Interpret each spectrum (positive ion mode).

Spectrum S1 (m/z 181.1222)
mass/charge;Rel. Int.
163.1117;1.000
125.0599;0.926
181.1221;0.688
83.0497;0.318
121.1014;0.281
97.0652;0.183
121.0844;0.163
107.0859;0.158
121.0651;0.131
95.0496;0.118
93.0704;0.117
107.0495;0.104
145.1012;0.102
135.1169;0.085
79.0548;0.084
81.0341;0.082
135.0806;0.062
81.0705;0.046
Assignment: Ion formula C11H17O2+; adduct and structure open. tR 444 s.
Assigned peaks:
- m/z 181.1221 precursor
- m/z 163.1117 C11H15O+
- m/z 145.1012 C11H13+
- m/z 135.1169 C10H15+
- m/z 135.0806 C9H11O+
- m/z 125.0599 C7H9O2+
- m/z 121.1014 C9H13+
- m/z 121.0651 C8H9O+
- m/z 107.0859 C8H11+
- m/z 107.0495 C7H7O+
- m/z 97.0652 C6H9O+
- m/z 95.0496 C6H7O+
- m/z 93.0704 C7H9+
- m/z 83.0497 C5H7O+
- m/z 81.0705 C6H9+
- m/z 81.0341 C5H5O+
- m/z 79.0548 C6H7+

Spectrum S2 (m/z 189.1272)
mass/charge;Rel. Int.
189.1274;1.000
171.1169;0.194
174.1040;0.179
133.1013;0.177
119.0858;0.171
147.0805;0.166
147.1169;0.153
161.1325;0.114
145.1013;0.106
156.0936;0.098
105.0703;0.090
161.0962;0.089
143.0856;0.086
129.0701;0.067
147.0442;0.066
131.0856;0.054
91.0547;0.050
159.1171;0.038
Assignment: Ion formula C13H17O+; adduct and structure open. tR 444 s.
Assigned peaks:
- m/z 189.1274 precursor
- m/z 174.1040 C12H14O+•
- m/z 171.1169 C13H15+
- m/z 161.1325 C12H17+
- m/z 161.0962 C11H13O+
- m/z 159.1171 C12H15+
- m/z 156.0936 C12H12+•
- m/z 147.1169 C11H15+
- m/z 147.0805 C10H11O+
- m/z 145.1013 C11H13+
- m/z 143.0856 C11H11+
- m/z 133.1013 C10H13+
- m/z 131.0856 C10H11+
- m/z 129.0701 C10H9+
- m/z 119.0858 C9H11+
- m/z 105.0703 C8H9+
- m/z 91.0547 C7H7+

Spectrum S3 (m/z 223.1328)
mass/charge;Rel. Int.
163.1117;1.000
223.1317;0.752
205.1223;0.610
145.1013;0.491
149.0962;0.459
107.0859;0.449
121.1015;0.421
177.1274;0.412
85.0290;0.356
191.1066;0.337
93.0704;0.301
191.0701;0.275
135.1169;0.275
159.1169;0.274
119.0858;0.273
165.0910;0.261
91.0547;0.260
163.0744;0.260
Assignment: Ion formula C13H19O3+; adduct and structure open. tR 445 s.
Assigned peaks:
- m/z 223.1317 precursor
- m/z 205.1223 C13H17O2+
- m/z 191.1066 C12H15O2+
- m/z 177.1274 C12H17O+
- m/z 165.0910 C10H13O2+
- m/z 163.1117 C11H15O+
- m/z 159.1169 C12H15+
- m/z 149.0962 C10H13O+
- m/z 145.1013 C11H13+
- m/z 135.1169 C10H15+
- m/z 121.1015 C9H13+
- m/z 119.0858 C9H11+
- m/z 107.0859 C8H11+
- m/z 93.0704 C7H9+
- m/z 91.0547 C7H7+
- m/z 85.0290 C4H5O2+

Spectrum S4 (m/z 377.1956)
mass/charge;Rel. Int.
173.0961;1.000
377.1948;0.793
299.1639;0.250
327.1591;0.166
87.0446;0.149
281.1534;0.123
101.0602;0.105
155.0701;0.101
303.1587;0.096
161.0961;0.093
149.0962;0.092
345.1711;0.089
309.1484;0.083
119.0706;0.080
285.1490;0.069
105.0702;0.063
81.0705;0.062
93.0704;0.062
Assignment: Ion formula C21H29O6+; adduct and structure open. tR 445 s.
Assigned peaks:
- m/z 377.1948 precursor
- m/z 327.1591 C20H23O4+
- m/z 309.1484 C20H21O3+
- m/z 303.1587 C18H23O4+
- m/z 299.1639 C19H23O3+
- m/z 285.1490 C18H21O3+
- m/z 281.1534 C19H21O2+
- m/z 173.0961 C12H13O+
- m/z 161.0961 C11H13O+
- m/z 155.0701 C8H11O3+
- m/z 149.0962 C10H13O+
- m/z 119.0706 C5H11O3+
- m/z 105.0702 C8H9+
- m/z 101.0602 C5H9O2+
- m/z 93.0704 C7H9+
- m/z 87.0446 C4H7O2+
- m/z 81.0705 C6H9+

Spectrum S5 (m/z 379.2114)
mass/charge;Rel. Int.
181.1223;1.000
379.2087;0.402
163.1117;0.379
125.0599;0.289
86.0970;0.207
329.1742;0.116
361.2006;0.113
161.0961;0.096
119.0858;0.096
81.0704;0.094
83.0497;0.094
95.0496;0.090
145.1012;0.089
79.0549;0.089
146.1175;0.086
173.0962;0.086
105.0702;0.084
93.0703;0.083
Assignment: Formula C21H30O6 ([M+H]+), rings plus double bonds: 7. No structure assigned. tR 447 s.
Assigned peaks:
- m/z 379.2087 precursor
- m/z 361.2006 C21H29O5+
- m/z 329.1742 C20H25O4+
- m/z 181.1223 C11H17O2+
- m/z 173.0962 C12H13O+
- m/z 163.1117 C11H15O+
- m/z 161.0961 C11H13O+
- m/z 145.1012 C11H13+
- m/z 125.0599 C7H9O2+
- m/z 119.0858 C9H11+
- m/z 105.0702 C8H9+
- m/z 95.0496 C6H7O+
- m/z 93.0703 C7H9+
- m/z 83.0497 C5H7O+
- m/z 81.0704 C6H9+
- m/z 79.0549 C6H7+

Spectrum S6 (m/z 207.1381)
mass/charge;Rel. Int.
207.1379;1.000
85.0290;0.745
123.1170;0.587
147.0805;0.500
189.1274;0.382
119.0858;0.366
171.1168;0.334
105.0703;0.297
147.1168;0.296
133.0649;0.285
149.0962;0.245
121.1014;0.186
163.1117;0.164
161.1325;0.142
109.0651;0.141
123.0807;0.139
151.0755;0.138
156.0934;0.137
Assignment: Ion formula C13H19O2+; adduct and structure open. tR 449 s.
Assigned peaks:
- m/z 207.1379 precursor
- m/z 189.1274 C13H17O+
- m/z 171.1168 C13H15+
- m/z 163.1117 C11H15O+
- m/z 161.1325 C12H17+
- m/z 156.0934 C12H12+•
- m/z 151.0755 C9H11O2+
- m/z 149.0962 C10H13O+
- m/z 147.1168 C11H15+
- m/z 147.0805 C10H11O+
- m/z 133.0649 C9H9O+
- m/z 123.1170 C9H15+
- m/z 123.0807 C8H11O+
- m/z 121.1014 C9H13+
- m/z 119.0858 C9H11+
- m/z 109.0651 C7H9O+
- m/z 105.0703 C8H9+
- m/z 85.0290 C4H5O2+

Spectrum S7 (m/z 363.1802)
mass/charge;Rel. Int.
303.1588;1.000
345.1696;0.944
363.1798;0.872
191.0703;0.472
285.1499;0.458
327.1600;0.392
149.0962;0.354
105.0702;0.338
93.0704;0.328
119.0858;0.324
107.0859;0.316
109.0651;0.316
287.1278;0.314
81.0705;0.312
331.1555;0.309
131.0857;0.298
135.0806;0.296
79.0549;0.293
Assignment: Ion formula C20H27O6+; adduct and structure open. tR 449 s.
Assigned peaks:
- m/z 363.1798 precursor
- m/z 345.1696 C20H25O5+
- m/z 327.1600 C20H23O4+
- m/z 303.1588 C18H23O4+
- m/z 287.1278 C17H19O4+
- m/z 191.0703 C11H11O3+
- m/z 149.0962 C10H13O+
- m/z 135.0806 C9H11O+
- m/z 131.0857 C10H11+
- m/z 119.0858 C9H11+
- m/z 109.0651 C7H9O+
- m/z 107.0859 C8H11+
- m/z 105.0702 C8H9+
- m/z 93.0704 C7H9+
- m/z 81.0705 C6H9+
- m/z 79.0549 C6H7+

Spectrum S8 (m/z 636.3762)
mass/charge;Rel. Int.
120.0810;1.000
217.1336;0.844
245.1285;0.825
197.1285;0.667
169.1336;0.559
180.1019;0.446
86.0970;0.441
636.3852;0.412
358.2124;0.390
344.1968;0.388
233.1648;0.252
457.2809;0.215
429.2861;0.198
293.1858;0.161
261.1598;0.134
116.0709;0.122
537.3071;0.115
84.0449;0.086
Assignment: C35H50N5O6+; most likely C35H49N5O6 as [M+H]+. No structure assigned. Class: Polypeptides. tR 450 s.
Assigned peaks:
- m/z 537.3071 C30H41N4O5+
- m/z 457.2809 C25H37N4O4+
- m/z 429.2861 C24H37N4O3+
- m/z 358.2124 C20H28N3O3+
- m/z 344.1968 C19H26N3O3+
- m/z 293.1858 C16H25N2O3+
- m/z 261.1598 C15H21N2O2+
- m/z 245.1285 C14H17N2O2+
- m/z 233.1648 C14H21N2O+
- m/z 217.1336 C13H17N2O+
- m/z 197.1285 C10H17N2O2+
- m/z 180.1019 C10H14NO2+
- m/z 169.1336 C9H17N2O+
- m/z 116.0709 C5H10NO2+
- m/z 86.0970 C5H12N+
- m/z 84.0449 C4H6NO+

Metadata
Species named by the depositors: Lingulodinium
Instrument: Q Exactive
Material: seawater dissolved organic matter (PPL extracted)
Setting: coastal pier, red tide bloom
Method: positive mode
Study: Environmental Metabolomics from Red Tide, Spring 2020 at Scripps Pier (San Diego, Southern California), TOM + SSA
